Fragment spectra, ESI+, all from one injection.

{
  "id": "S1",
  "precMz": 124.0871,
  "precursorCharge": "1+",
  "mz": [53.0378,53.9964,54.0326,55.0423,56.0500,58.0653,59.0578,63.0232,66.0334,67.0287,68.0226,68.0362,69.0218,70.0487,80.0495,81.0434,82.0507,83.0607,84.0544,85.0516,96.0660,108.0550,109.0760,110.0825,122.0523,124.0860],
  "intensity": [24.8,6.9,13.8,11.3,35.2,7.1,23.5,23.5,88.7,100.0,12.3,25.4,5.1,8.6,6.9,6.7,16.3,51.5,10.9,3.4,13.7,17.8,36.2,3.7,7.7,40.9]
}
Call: Ion formula C6H10N3+; adduct and structure open. Class: Diazines. Estimated probability 1.00. It comes off at 10.4 min.

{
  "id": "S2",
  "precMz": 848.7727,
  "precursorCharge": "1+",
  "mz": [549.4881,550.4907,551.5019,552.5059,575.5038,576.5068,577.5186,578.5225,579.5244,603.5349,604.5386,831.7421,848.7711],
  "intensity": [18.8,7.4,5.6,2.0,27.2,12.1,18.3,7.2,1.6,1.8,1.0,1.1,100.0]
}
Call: Level 3: TG 50:2 | C53H98O6 | [M+NH4]+. Sum composition; the individual chains are not resolved. It comes off at 10.4 min.

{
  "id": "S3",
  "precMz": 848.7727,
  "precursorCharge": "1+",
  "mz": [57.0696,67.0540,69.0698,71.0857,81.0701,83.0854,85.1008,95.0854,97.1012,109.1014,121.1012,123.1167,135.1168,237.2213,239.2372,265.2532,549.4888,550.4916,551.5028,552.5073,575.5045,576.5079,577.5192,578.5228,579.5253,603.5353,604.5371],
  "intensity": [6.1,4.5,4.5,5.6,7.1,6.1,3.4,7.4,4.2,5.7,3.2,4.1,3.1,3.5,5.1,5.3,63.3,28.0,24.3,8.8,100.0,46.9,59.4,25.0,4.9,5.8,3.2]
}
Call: Level 3: TG 50:2 | C53H98O6 | [M+NH4]+. It comes off at 10.4 min.

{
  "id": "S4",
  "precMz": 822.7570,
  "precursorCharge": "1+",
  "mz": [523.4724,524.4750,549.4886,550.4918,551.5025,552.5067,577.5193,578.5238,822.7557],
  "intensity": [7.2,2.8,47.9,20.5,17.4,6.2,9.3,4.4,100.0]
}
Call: triacylglycerol; TG 48:1; C51H96O6; [M+NH4]+. It comes off at 10.5 min.

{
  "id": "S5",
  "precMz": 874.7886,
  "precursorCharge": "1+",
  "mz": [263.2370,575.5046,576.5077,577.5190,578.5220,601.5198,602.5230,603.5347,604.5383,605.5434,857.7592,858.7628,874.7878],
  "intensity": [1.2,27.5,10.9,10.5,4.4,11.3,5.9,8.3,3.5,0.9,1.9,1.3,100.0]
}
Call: triacylglycerol; TG 52:3; C55H100O6; [M+NH4]+. Sum composition; the individual chains are not resolved. It comes off at 10.5 min.

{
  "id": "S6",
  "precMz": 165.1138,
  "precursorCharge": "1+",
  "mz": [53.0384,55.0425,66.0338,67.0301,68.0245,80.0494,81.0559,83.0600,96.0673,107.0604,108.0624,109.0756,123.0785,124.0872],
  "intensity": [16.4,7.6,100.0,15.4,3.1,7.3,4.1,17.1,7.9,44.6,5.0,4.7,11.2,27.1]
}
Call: Ion formula C8H13N4+; adduct and structure open. Estimated probability 1.00. It comes off at 10.7 min.

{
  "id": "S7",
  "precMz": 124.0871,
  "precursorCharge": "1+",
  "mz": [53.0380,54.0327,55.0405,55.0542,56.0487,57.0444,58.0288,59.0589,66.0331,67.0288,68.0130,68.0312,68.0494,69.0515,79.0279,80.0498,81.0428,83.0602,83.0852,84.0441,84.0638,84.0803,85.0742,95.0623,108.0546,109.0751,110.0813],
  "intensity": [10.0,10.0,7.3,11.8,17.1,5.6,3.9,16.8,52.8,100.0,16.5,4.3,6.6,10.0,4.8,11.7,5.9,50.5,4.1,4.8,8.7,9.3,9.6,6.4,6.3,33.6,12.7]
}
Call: Ion formula C6H10N3+; adduct and structure open. Estimated probability 1.00. It comes off at 10.7 min.

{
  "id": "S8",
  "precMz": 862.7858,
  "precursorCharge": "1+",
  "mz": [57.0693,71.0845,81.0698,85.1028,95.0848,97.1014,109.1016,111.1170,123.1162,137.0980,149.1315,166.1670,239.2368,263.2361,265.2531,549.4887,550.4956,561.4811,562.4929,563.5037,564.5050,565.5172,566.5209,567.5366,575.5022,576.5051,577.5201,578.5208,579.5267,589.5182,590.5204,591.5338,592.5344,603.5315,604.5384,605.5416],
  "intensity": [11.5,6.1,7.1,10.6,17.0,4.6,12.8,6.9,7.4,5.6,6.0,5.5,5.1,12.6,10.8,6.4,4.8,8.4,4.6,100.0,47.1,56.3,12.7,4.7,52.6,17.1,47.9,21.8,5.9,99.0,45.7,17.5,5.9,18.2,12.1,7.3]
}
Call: triacylglycerol; TG 51:2; C54H100O6; [M+NH4]+. It comes off at 10.7 min.

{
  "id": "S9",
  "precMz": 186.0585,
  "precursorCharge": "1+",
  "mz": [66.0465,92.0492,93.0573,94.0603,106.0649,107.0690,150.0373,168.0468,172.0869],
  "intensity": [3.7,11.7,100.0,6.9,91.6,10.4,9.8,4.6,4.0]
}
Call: Ion C8H12NO2S+, likely [M+H]+ of C8H11NO2S; structure open. Class: Pyridines and derivatives. Estimated probability 0.99. It comes off at 10.7 min.

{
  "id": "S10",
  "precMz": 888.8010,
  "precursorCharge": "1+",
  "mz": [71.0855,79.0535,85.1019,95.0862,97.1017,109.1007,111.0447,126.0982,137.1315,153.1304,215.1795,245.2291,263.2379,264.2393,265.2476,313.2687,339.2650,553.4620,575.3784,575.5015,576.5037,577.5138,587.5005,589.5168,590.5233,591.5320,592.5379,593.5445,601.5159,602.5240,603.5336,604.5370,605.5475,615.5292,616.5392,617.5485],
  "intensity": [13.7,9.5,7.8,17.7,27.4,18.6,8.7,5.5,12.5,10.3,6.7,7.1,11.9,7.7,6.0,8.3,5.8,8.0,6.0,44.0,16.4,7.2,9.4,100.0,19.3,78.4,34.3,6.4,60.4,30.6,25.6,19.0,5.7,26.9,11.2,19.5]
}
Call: [M+NH4]+ of TG 53:3, C56H102O6 (rule-based lipid annotation). It comes off at 10.8 min.

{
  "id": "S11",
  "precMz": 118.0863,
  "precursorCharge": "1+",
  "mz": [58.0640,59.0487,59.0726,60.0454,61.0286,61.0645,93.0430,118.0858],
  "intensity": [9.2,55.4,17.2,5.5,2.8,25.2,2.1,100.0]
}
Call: Ion formula C5H12NO2+; adduct and structure open. Estimated probability 1.00. It comes off at 10.8 min.
Chance of each structure for C5H12NO2 [M]+: 0.25 methoxycarbonyl(trimethyl)azanium, COC(=O)[N+](C)(C)C | 0.04 C[N+](C)(C)COC=O (in silico) | 0.71 something else

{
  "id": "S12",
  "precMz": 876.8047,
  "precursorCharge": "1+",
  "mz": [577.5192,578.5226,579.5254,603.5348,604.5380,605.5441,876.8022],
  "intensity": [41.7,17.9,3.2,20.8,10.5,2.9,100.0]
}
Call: Level 3: TG 52:2 | C55H102O6 | [M+NH4]+. Only the total of carbons and double bonds is known. It comes off at 10.8 min.

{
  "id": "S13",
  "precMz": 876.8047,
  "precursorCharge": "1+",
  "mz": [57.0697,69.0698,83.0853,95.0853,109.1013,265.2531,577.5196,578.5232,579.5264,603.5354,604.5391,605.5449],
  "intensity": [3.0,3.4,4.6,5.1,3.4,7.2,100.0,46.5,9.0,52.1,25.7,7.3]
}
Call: triacylglycerol; TG 52:2; C55H102O6; [M+NH4]+. It comes off at 10.8 min.

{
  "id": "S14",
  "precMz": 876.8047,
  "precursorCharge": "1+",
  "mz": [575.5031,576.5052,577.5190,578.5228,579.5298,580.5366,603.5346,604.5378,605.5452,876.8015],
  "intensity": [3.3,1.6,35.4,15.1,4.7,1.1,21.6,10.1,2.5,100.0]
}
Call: [M+NH4]+ of TG 52:2, C55H102O6 (rule-based lipid annotation). It comes off at 10.9 min.

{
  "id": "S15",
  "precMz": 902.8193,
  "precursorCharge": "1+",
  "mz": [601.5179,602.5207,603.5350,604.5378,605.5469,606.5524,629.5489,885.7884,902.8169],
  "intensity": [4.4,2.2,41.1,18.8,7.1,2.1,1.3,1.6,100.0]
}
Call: Lipid: TG 54:3 (C57H104O6, [M+NH4]+). Only the total of carbons and double bonds is known. It comes off at 10.9 min.

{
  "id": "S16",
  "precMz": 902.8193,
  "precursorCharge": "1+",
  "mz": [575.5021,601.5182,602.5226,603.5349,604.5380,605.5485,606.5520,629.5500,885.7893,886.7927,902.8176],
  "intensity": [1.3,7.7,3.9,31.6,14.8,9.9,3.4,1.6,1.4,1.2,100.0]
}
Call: [M+NH4]+ of TG 54:3, C57H104O6 (rule-based lipid annotation). Only the total of carbons and double bonds is known. It comes off at 10.9 min.

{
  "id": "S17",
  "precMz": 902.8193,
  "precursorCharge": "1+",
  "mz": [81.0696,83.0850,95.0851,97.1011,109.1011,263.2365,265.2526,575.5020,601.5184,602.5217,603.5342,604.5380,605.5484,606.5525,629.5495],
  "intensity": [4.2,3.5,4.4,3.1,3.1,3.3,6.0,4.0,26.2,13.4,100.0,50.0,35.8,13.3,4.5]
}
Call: [M+NH4]+ of TG 54:3, C57H104O6 (rule-based lipid annotation). It comes off at 10.9 min.

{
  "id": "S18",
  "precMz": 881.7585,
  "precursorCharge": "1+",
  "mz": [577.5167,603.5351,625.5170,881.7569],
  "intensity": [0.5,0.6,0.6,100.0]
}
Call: Best ion formula, uncertain: C55H102NaO6+. It comes off at 10.9 min.

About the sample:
Study design: Metabolite profiles of mouse gastric antrum and corpus tissue are compared with their isolated glands. The design supports comparing antrum with corpus, and each tissue with its isolated glands.
Run type: pooled QC
Method: lipidomics CSH positive MS/MS
Data set: Metabolomics Workbench ST000354 - GNPS - Metabolite comparison of mouse gastric tissue and glands
Keywords: Metabolomics Workbench, ST000354
